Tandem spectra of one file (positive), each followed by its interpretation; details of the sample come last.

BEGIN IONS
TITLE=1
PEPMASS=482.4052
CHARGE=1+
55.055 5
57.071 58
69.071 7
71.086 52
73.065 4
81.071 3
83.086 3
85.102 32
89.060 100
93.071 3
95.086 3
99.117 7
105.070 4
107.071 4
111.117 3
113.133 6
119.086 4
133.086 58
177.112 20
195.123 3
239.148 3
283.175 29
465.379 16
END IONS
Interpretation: Ion C25H56NO7+, likely [M+NH4]+ of C25H52O7; structure open. Class: Organooxygen compounds. (p = 0.98). Collision energy 27.5.
Peak assignments: m/z 465.379 C25H53O7+ (loss of NH3); m/z 283.175 C12H27O7+; m/z 113.133 C8H17+; m/z 99.117 C7H15+; m/z 85.102 C6H13+; m/z 71.086 C5H11+; m/z 69.071 C5H9+; m/z 57.071 C4H9+; m/z 55.055 C4H7+
Possible structures for C25H52O7 [M+NH4]+ (probability): 0.30 CCCCCCCCCCCCCOCCOCCOCCOCCOCCOCCO; 0.11 CC(C)CCCCCCCCCCOCCOCCOCCOCCOCCOCCO; 0.59 none of these

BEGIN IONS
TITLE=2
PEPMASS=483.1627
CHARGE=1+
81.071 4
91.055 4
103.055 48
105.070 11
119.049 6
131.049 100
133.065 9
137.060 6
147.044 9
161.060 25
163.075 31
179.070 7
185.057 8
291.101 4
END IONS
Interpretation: Ion C24H28NaO9+, likely [M+Na]+ of C24H28O9; structure open. Class: Phenols. (p = 0.97). Collision energy 27.5.
Peak assignments: m/z 291.101 C19H15O3+; m/z 185.057 C10H10NaO2+; m/z 179.070 C10H11O3+; m/z 163.075 C10H11O2+; m/z 161.060 C10H9O2+; m/z 147.044 C9H7O2+; m/z 137.060 C8H9O2+; m/z 133.065 C9H9O+; m/z 131.049 C9H7O+; m/z 119.049 C8H7O+; m/z 105.070 C8H9+; m/z 103.055 C8H7+
Possible structures for C24H28O9 [M+Na]+ (probability): 0.50 COc1cc(C(O)C(COC(C)=O)Oc2ccc(C=CCOC(C)=O)cc2OC)ccc1O; 0.04 COc1cc(C(O)C(COC(C)=O)Oc2ccc(C=CCOC(C)=O)cc2)cc(OC)c1O; 0.46 none of these

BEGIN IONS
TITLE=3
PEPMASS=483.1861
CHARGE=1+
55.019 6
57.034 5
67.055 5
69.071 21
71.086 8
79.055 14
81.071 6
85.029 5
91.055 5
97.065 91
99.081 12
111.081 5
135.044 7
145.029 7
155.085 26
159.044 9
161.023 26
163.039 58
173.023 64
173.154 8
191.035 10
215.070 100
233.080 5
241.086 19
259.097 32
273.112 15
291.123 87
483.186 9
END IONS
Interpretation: Ion C23H31O11+, likely [M+H]+ of C23H30O11; structure open. (p = 0.91). Collision energy 27.5.
Peak assignments: m/z 483.186 C23H31O11+ precursor; m/z 291.123 C16H19O5+; m/z 273.112 C16H17O4+; m/z 259.097 C15H15O4+; m/z 241.086 C15H13O3+; m/z 233.080 C13H13O4+; m/z 215.070 C13H11O3+; m/z 191.035 C10H7O4+; m/z 173.154 C10H21O2+; m/z 163.039 C9H7O3+; m/z 161.023 C9H5O3+; m/z 159.044 C10H7O2+; m/z 155.085 C12H11+; m/z 145.029 C9H5O2+; m/z 135.044 C8H7O2+; m/z 111.081 C7H11O+; m/z 99.081 C6H11O+; m/z 97.065 C6H9O+; m/z 91.055 C7H7+; m/z 85.029 C4H5O2+; m/z 81.071 C6H9+; m/z 79.055 C6H7+; m/z 71.086 C5H11+; m/z 69.071 C5H9+; m/z 67.055 C5H7+; m/z 57.034 C3H5O+; m/z 55.019 C3H3O+

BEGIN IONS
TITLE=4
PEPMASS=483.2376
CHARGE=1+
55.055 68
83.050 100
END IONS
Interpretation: Ion formula C28H35O7+; adduct and structure open. Class: Tannins. (p = 1.00). Collision energy 27.5.
Peak assignments: m/z 83.050 C5H7O+; m/z 55.055 C4H7+
Possible structures for C28H36O8 [M+H-H2O]+ (probability): 0.12 Angeloylgomisin H, CC=C(C)C(=O)Oc1c(OC)c(OC)cc2c1-c1c(cc(OC)c(OC)c1OC)CC(C)(O)C(C)C2; 0.88 none of these

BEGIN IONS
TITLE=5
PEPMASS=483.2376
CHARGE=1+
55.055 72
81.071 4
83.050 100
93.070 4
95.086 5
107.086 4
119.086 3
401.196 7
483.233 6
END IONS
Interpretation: Ion formula C28H35O7+; adduct and structure open. Class: Tannins. (p = 1.00). Collision energy 27.5.
Peak assignments: m/z 483.233 C28H35O7+ precursor; m/z 401.196 C23H29O6+ (loss of C5H6O); m/z 95.086 C7H11+; m/z 83.050 C5H7O+; m/z 55.055 C4H7+
Possible structures for C28H36O8 [M+H-H2O]+ (probability): 0.11 Angeloylgomisin H, CC=C(C)C(=O)Oc1c(OC)c(OC)cc2c1-c1c(cc(OC)c(OC)c1OC)CC(C)(O)C(C)C2; 0.89 none of these

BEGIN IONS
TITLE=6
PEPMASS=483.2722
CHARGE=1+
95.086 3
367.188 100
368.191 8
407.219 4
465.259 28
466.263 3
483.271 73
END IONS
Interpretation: Ion C27H40NaO6+, likely [M+Na]+ of C27H40O6; structure open. (p = 0.98). Collision energy 27.5.
Peak assignments: m/z 483.271 C27H40NaO6+ precursor; m/z 367.188 C21H28NaO4+

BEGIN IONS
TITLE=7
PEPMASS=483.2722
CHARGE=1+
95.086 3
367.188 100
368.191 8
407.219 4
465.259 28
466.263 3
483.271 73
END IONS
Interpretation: Ion C27H40NaO6+, likely [M+Na]+ of C27H40O6; structure open. (p = 0.98). Collision energy 27.5.
Peak assignments: m/z 483.271 C27H40NaO6+ precursor; m/z 367.188 C21H28NaO4+

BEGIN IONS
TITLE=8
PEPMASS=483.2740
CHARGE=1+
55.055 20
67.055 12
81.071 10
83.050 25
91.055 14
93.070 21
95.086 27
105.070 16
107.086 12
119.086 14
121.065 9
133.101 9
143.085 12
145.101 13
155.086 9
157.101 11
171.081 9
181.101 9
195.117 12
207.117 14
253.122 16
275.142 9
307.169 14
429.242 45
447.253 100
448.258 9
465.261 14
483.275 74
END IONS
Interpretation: Best ion formula, uncertain: C29H39O6+. (p = 0.86). Collision energy 27.5.
Peak assignments: m/z 483.275 C29H39O6+ precursor; m/z 447.253 C29H35O4+ (loss of 2 H2O); m/z 429.242 C29H33O3+ (loss of 3 H2O); m/z 253.122 C17H17O2+; m/z 207.117 C16H15+; m/z 195.117 C15H15+; m/z 181.101 C14H13+; m/z 171.081 C12H11O+; m/z 157.101 C12H13+; m/z 155.086 C12H11+; m/z 145.101 C11H13+; m/z 143.085 C11H11+; m/z 133.101 C10H13+; m/z 121.065 C8H9O+; m/z 119.086 C9H11+; m/z 107.086 C8H11+; m/z 105.070 C8H9+; m/z 95.086 C7H11+; m/z 93.070 C7H9+; m/z 91.055 C7H7+; m/z 83.050 C5H7O+; m/z 81.071 C6H9+; m/z 67.055 C5H7+; m/z 55.055 C4H7+

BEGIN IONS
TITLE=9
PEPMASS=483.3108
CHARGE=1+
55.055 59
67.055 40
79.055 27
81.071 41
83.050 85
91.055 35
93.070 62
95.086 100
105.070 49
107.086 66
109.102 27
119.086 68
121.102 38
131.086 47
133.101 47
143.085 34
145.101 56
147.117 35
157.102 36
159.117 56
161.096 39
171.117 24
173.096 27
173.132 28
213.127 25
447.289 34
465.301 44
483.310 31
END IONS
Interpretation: Ion formula C30H43O5+; adduct and structure open. (p = 0.99). Collision energy 27.5.
Peak assignments: m/z 483.310 C30H43O5+ precursor; m/z 465.301 C30H41O4+ (loss of H2O); m/z 447.289 C30H39O3+ (loss of 2 H2O); m/z 213.127 C15H17O+; m/z 173.132 C13H17+; m/z 173.096 C12H13O+; m/z 171.117 C13H15+; m/z 161.096 C11H13O+; m/z 159.117 C12H15+; m/z 157.102 C12H13+; m/z 147.117 C11H15+; m/z 145.101 C11H13+; m/z 143.085 C11H11+; m/z 133.101 C10H13+; m/z 131.086 C10H11+; m/z 121.102 C9H13+; m/z 119.086 C9H11+; m/z 109.102 C8H13+; m/z 107.086 C8H11+; m/z 105.070 C8H9+; m/z 95.086 C7H11+; m/z 93.070 C7H9+; m/z 91.055 C7H7+; m/z 83.050 C5H7O+; m/z 81.071 C6H9+; m/z 79.055 C6H7+; m/z 67.055 C5H7+; m/z 55.055 C4H7+

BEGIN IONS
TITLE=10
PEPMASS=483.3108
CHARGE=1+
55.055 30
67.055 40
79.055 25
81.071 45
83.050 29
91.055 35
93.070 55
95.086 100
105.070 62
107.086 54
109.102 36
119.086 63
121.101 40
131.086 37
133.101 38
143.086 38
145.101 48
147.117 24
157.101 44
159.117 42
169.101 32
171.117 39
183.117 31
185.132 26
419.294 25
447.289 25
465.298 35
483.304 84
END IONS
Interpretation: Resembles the [M+H-H2O]+ spectrum of Alisol F 24-acetate (CC(=O)OC(C1CC(C)C2=C3CC(O)C4C5(C)CCC(=O)C(C)(C)C5CCC4(C)C3(C)CC2O1)C(C)(C)O, m/z 513.3575); the precursor differs by -C2H6. 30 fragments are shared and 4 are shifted. Ion formula C30H43O5+. Treat the relationship as a lead only. Collision energy 27.5.
Peak assignments: m/z 185.132 C14H17+; m/z 183.117 C14H15+; m/z 171.117 C13H15+; m/z 169.101 C13H13+; m/z 159.117 C12H15+; m/z 157.101 C12H13+; m/z 147.117 C11H15+; m/z 145.101 C11H13+; m/z 143.086 C11H11+; m/z 133.101 C10H13+; m/z 131.086 C10H11+; m/z 121.101 C9H13+; m/z 119.086 C9H11+; m/z 109.102 C8H13+; m/z 107.086 C8H11+; m/z 105.070 C8H9+; m/z 95.086 C7H11+; m/z 93.070 C7H9+; m/z 91.055 C7H7+; m/z 83.050 C5H7O+; m/z 81.071 C6H9+; m/z 79.055 C6H7+; m/z 67.055 C5H7+; m/z 55.055 C4H7+

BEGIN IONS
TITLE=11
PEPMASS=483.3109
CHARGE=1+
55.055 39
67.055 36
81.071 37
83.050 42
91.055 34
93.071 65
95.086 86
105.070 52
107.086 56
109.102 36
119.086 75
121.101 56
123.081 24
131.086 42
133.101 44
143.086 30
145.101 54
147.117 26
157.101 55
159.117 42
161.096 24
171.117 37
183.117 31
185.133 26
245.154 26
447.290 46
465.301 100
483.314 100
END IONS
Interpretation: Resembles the [M+H-H2O]+ spectrum of Alisol F 24-acetate (CC(=O)OC(C1CC(C)C2=C3CC(O)C4C5(C)CCC(=O)C(C)(C)C5CCC4(C)C3(C)CC2O1)C(C)(C)O, m/z 513.3575); the precursor differs by -C2H6. 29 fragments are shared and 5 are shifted. Ion formula C30H43O5+. The link is tentative. Collision energy 27.5.
Peak assignments: m/z 483.314 C30H43O5+ precursor; m/z 185.133 C14H17+; m/z 183.117 C14H15+; m/z 171.117 C13H15+; m/z 161.096 C11H13O+; m/z 159.117 C12H15+; m/z 157.101 C12H13+; m/z 147.117 C11H15+; m/z 145.101 C11H13+; m/z 143.086 C11H11+; m/z 133.101 C10H13+; m/z 131.086 C10H11+; m/z 123.081 C8H11O+; m/z 121.101 C9H13+; m/z 119.086 C9H11+; m/z 109.102 C8H13+; m/z 107.086 C8H11+; m/z 105.070 C8H9+; m/z 95.086 C7H11+; m/z 93.071 C7H9+; m/z 91.055 C7H7+; m/z 83.050 C5H7O+; m/z 81.071 C6H9+; m/z 67.055 C5H7+; m/z 55.055 C4H7+

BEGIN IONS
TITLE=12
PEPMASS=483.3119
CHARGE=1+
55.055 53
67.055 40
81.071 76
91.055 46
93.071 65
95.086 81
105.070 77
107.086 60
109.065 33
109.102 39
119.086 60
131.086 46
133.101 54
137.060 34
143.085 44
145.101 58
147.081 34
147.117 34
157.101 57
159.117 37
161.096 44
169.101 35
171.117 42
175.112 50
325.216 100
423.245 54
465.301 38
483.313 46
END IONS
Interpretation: Ion formula C30H43O5+; adduct and structure open. (p = 0.99). Collision energy 27.5.
Peak assignments: m/z 483.313 C30H43O5+ precursor; m/z 465.301 C30H41O4+ (loss of H2O); m/z 325.216 C22H29O2+; m/z 175.112 C12H15O+; m/z 171.117 C13H15+; m/z 169.101 C13H13+; m/z 161.096 C11H13O+; m/z 159.117 C12H15+; m/z 157.101 C12H13+; m/z 147.117 C11H15+; m/z 147.081 C10H11O+; m/z 145.101 C11H13+; m/z 143.085 C11H11+; m/z 137.060 C8H9O2+; m/z 133.101 C10H13+; m/z 131.086 C10H11+; m/z 119.086 C9H11+; m/z 109.102 C8H13+; m/z 109.065 C7H9O+; m/z 107.086 C8H11+; m/z 105.070 C8H9+; m/z 95.086 C7H11+; m/z 93.071 C7H9+; m/z 91.055 C7H7+; m/z 81.071 C6H9+; m/z 67.055 C5H7+; m/z 55.055 C4H7+

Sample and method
Study organism: Schisandra chinensis
Instrument: Q Exactive
Data set: Reference metabolome of Schisandra chinensis, several tissues, redundant spectra removed
